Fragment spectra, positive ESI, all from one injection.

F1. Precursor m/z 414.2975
81.0703; 65 "C6H9+" | 95.0859; 162 "C7H11+" | 107.0859; 71 "C8H11+" | 109.1016; 114 "C8H13+" | 119.0855; 73 "C9H11+" | 123.1170; 83 "C9H15+" | 135.1172; 85 "C10H15+" | 147.1166; 67 "C11H15+" | 397.3094; 89 | 414.2980; 999 "C24H41NNaO3+ precursor"
ID: C24H41NNaO3+; most likely C24H41NO3 as [M+Na]+. No structure assigned. Likely class: Benzene and substituted derivatives. Another ion of the same compound would help confirm this. Confidence 0.92. It comes off at 7.0 min.

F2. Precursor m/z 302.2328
93.0703; 174 "C7H9+" | 95.0860; 303 "C7H11+" | 107.0857; 229 "C8H11+" | 109.1017; 175 "C8H13+" | 121.1014; 204 "C9H13+" | 180.1018; 598 | 249.1841; 291 | 266.2114; 222 "C16H28NO2+ (2 H2O lost)" | 284.2220; 999 "C16H30NO3+ (H2O lost)" | 302.2334; 914 "C16H32NO4+ precursor"
ID: Best ion formula, uncertain: C16H32NO4+. Confidence 0.78. It comes off at 3.1 min.

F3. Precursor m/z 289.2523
90.9771; 318 | 95.0860; 335 "C7H11+" | 109.1012; 256 "C8H13+" | 121.1013; 230 "C9H13+" | 123.1172; 199 "C9H15+" | 133.1011; 227 "C10H13+" | 149.1324; 293 "C11H17+" | 189.1645; 215 "C14H21+" | 271.2417; 370 "C20H31+ (H2O lost)" | 289.2523; 999 "C20H33O+ precursor"
ID: Ion formula C20H33O+; adduct and structure open. Confidence 1.00. It comes off at 6.4 min.

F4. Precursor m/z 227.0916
81.0339; 214 "C5H5O+" | 95.0496; 343 "C6H7O+" | 109.0287; 268 "C6H5O2+" | 121.1013; 182 "C9H13+" | 123.0443; 364 "C7H7O2+" | 127.0390; 159 "C6H7O3+" | 141.0547; 999 "C7H9O3+ (C4H6O2 lost)" | 153.0547; 183 "C8H9O3+ (C3H6O2 lost)" | 155.0702; 666 "C8H11O3+ (C3H4O2 lost)" | 185.0810; 224 "C9H13O4+ (C2H2O lost)"
ID: Ion formula C11H15O5+; adduct and structure open. Confidence 0.98. It comes off at 2.9 min.

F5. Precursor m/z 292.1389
56.0503; 220 "C3H6N+" | 74.0606; 180 "C3H8NO+" | 84.0813; 274 "C5H10N+" | 101.0601; 205 "C5H9O2+" | 102.0554; 830 "C4H8NO2+" | 112.0758; 204 "C6H10NO+" | 138.0914; 180 "C8H12NO+" | 156.1017; 369 "C8H14NO2+" | 174.1125; 311 "C8H16NO3+" | 292.1388; 999 "C12H22NO7+ precursor"
ID: Ion formula C12H22NO7+; adduct and structure open. Confidence 0.99. It comes off at 0.4 min.

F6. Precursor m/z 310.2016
81.0705; 125 "C6H9+" | 93.0705; 161 "C7H9+" | 95.0858; 151 "C7H11+" | 121.1016; 152 "C9H13+" | 182.1179; 132 "C10H16NO2+" | 183.1204; 191 | 184.1235; 186 | 222.1496; 202 "C13H20NO2+ (C4H8O2 lost)" | 264.1956; 692 "C16H26NO2+ (CH2O2 lost)" | 292.1909; 999 "C17H26NO3+ (H2O lost)"
ID: Precursor ion composition C17H28NO4+; no structure assigned. It comes off at 4.1 min.

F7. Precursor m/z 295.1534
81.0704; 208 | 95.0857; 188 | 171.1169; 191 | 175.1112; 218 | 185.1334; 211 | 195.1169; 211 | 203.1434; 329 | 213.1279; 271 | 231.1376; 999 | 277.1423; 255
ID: Not annotated. It comes off at 3.5 min.

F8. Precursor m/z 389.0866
147.0444; 265 "C9H7O2+" | 163.0389; 299 "C9H7O3+" | 164.0468; 562 "C9H8O3+•" | 165.0549; 316 "C9H9O3+" | 207.0290; 518 "C10H7O5+" | 208.0968; 407 | 209.0444; 999 "C10H9O5+" | 353.2467; 219 | 371.2586; 166 | 389.0854; 982 "C19H17O9+ precursor"
ID: C19H17O9+; most likely C19H16O9 as [M+H]+. No structure assigned. Likely class: Coumarinolignans. Confidence 0.96. It comes off at 3.1 min.
Ranked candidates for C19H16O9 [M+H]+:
  COc1cc2ccc(=O)oc2c2c1OC(CO)C(c1cc(O)c(O)c(O)c1)O2 (in silico), p=0.09
  COc1cc2ccc(=O)oc2c2c1OC(c1cc(O)c(O)c(O)c1)C(CO)O2 (in silico), p=0.06
  none of these, p=0.85

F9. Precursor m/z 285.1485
107.0495; 246 "C7H7O+" | 121.0650; 263 "C8H9O+" | 133.0649; 948 "C9H9O+" | 145.0649; 253 "C10H9O+" | 147.0805; 999 "C10H11O+" | 173.0962; 891 "C12H13O+" | 191.1066; 494 "C12H15O2+ (C6H6O lost)" | 229.0857; 216 "C14H13O3+ (C4H8 lost)" | 239.1066; 766 "C16H15O2+ (C2H6O lost)" | 267.1379; 245 "C18H19O2+ (H2O lost)"
ID: The ion is best explained as C18H21O3+. It comes off at 3.2 min.

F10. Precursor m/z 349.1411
81.0706; 73 "C6H9+" | 105.0693; 67 "C8H9+" | 130.1381; 59 | 133.1013; 58 "C10H13+" | 215.1436; 70 "C15H19O+" | 243.1741; 129 | 285.1848; 70 | 289.1795; 152 | 321.1466; 388 "C19H22NaO3+ (CO lost)" | 349.1408; 999 "C20H22NaO4+ precursor"
ID: Ion formula C20H22NaO4+; adduct and structure open. Another ion of the same compound would help confirm this. Confidence 0.98. It comes off at 5.3 min.

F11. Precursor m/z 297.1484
107.0495; 999 "C7H7O+" | 133.0648; 504 "C9H9O+" | 147.0803; 81 "C10H11O+" | 159.0805; 96 "C11H11O+" | 173.0957; 40 "C12H13O+" | 185.0966; 50 "C13H13O+" | 191.1067; 115
ID: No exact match. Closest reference: Enterodiol, OCC(Cc1cccc(O)c1)C(CO)Cc1cccc(O)c1 ([M+H-H2O]+ 285.1485), shifted by +12.0000 (+C). (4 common, 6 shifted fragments) Ion formula C19H21O3+. The formula is firmer than the structure. It comes off at 3.3 min.

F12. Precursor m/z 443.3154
81.0707; 998 "C6H9+" | 95.0860; 582 "C7H11+" | 99.0808; 999 "C6H11O+" | 107.0858; 426 "C8H11+" | 108.0812; 403 | 109.1015; 783 "C8H13+" | 150.0914; 445 | 345.2414; 428 | 425.3049; 609 "C28H41O3+ (H2O lost)" | 443.3185; 449 "C28H43O4+ precursor"
ID: Ion formula C28H43O4+; adduct and structure open. Confidence 0.98. It comes off at 3.7 min.

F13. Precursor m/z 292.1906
84.0812; 51 "C5H10N+" | 93.0703; 78 "C7H9+" | 108.0810; 57 "C7H10N+" | 110.0966; 84 "C7H12N+" | 121.0651; 999 "C8H9O+" | 154.1221; 62 "C9H16NO+" | 168.1020; 192 "C9H14NO2+" | 172.1333; 772 "C9H18NO2+" | 173.1366; 47 | 292.1904; 815 "C17H26NO3+ precursor"
ID: Ion formula C17H26NO3+; adduct and structure open. Confidence 0.97. It comes off at 3.2 min.

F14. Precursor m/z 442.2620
81.0704; 241 "C6H9+" | 95.0860; 999 "C7H11+" | 109.1013; 280 "C8H13+" | 121.1017; 149 "C9H13+" | 122.0275; 260 "C3H8NO2S+" | 132.0114; 473 "C4H6NO2S+" | 149.0961; 370 "C10H13O+" | 165.0913; 165 "C10H13O2+" | 303.2315; 845 "C20H31O2+" | 424.2505; 288
ID: C23H40NO5S+; most likely C23H39NO5S as [M+H]+. No structure assigned. Confidence 0.91. It comes off at 5.5 min.

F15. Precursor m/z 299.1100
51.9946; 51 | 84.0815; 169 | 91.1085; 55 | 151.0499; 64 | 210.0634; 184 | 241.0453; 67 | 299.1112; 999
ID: Unassigned. It comes off at 0.6 min.

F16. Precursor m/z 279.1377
107.0495; 394 "C7H7O+" | 133.0648; 999 "C9H9O+" | 145.0648; 157 "C10H9O+" | 147.0807; 208 "C10H11O+" | 159.0805; 230 "C11H11O+" | 171.0805; 236 "C12H11O+" | 185.0962; 177 "C13H13O+ (C6H6O lost)" | 215.1422; 72 | 233.1534; 72 | 279.1366; 317 "C19H19O2+ precursor"
ID: Ion formula C19H19O2+; adduct and structure open. Confidence 0.99. It comes off at 3.4 min.

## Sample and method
Species: Rattus norvegicus
Acquired on: Q Exactive
Preparation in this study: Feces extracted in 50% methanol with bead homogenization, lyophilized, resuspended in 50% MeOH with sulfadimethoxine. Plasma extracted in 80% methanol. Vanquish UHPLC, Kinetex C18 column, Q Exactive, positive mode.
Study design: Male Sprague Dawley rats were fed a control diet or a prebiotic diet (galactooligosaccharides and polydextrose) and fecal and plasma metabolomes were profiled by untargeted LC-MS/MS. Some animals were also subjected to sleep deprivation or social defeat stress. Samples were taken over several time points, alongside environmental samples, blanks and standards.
Time: time point 2
Material: feces
Latitude and longitude as deposited: 42.06 N, 87.67 W
Method: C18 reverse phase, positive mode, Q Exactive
Treatment: prebiotic diet (GOS and polydextrose)
Extract: methanol-water methanol-water (1:1)
Strain: Sprague Dawley
Title: ONR Primary - Stool and Plasma
